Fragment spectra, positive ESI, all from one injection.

spec = Spectrum(spectrum="S1", selected_ion_mz=182.1910, charge="1+", energy=30, mzs=[83.0857, 89.0262, 100.1125, 139.1236, 149.9762, 182.1910], intensities=[5, 1, 12, 3, 1, 100], annotation=["C6H11+", "", "C6H14N+", "", "", "C12H24N+ precursor"])
Composition C12H24N+; not identified further. Confidence 1.00. RT = 0.3 min

spec = Spectrum(spectrum="S2", selected_ion_mz=139.1234, charge="1+", energy=30, mzs=[97.0756, 98.0966, 100.9271, 111.0919, 139.1233], intensities=[3, 5, 2, 10, 100], annotation=["C5H9N2+", "C6H12N+", "", "C6H11N2+", "C8H15N2+ precursor"])
Composition C8H15N2+; not identified further. Confidence 1.00. RT = 0.3 min

spec = Spectrum(spectrum="S3", selected_ion_mz=130.1595, charge="1+", energy=30, mzs=[74.0966, 86.0963, 88.1123, 130.1595], intensities=[2, 2, 76, 100], annotation=["", "", "C5H14N+", "C8H20N+ precursor"])
Composition C8H20N+; not identified further. Class: Organonitrogen compounds. Confidence 1.00. RT = 0.4 min

spec = Spectrum(spectrum="S4", selected_ion_mz=196.1703, charge="1+", energy=30, mzs=[81.0701, 84.0446, 95.0856, 196.1702], intensities=[1, 1, 1, 100], annotation=["C6H9+", "C4H6NO+", "C7H11+", "C12H22NO+ precursor"])
Composition C12H22NO+; not identified further. Confidence 1.00. RT = 0.4 min

spec = Spectrum(spectrum="S5", selected_ion_mz=219.0481, charge="1+", energy=30, mzs=[77.0388, 82.9448, 89.0600, 95.0495, 105.0451, 141.0009, 219.0481], intensities=[4, 2, 4, 69, 20, 100, 96], annotation=["", "", "", "C6H7O+", "", "C6H5O2S+", "C12H11O2S+ precursor"])
Composition C12H11O2S+; not identified further. Class: Benzene and substituted derivatives. Confidence 1.00. RT = 0.4 min

spec = Spectrum(spectrum="S6", selected_ion_mz=182.1909, charge="1+", energy=30, mzs=[83.0856, 100.1123, 119.0495, 123.0448, 136.0759, 139.1235, 182.1909], intensities=[5, 13, 1, 1, 8, 2, 100], annotation=["C6H11+", "C6H14N+", "", "", "", "", "C12H24N+ precursor"])
Composition C12H24N+; not identified further. Confidence 0.94. RT = 0.4 min

spec = Spectrum(spectrum="S7", selected_ion_mz=130.1595, charge="1+", energy=30, mzs=[74.0965, 84.0447, 86.0967, 88.1123, 130.1595], intensities=[5, 5, 2, 74, 100], annotation=["C4H12N+", "", "", "C5H14N+", "C8H20N+ precursor"])
Composition C8H20N+; not identified further. Class: Organonitrogen compounds. Confidence 1.00. RT = 0.4 min

spec = Spectrum(spectrum="S8", selected_ion_mz=196.1703, charge="1+", energy=30, mzs=[81.0701, 84.0445, 95.0856, 196.1702], intensities=[1, 1, 1, 100], annotation=["C6H9+", "C4H6NO+", "C7H11+", "C12H22NO+ precursor"])
Composition C12H22NO+; not identified further. Confidence 1.00. RT = 0.4 min

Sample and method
Source: Homo sapiens
Mass spectrometer: Thermo Q Exactive Plus Orbitrap
Method: CSH, positive mode
Material: jejunum lumen supernatant
Time: time point 2
Sample metadata: factor: Time point 2
Study: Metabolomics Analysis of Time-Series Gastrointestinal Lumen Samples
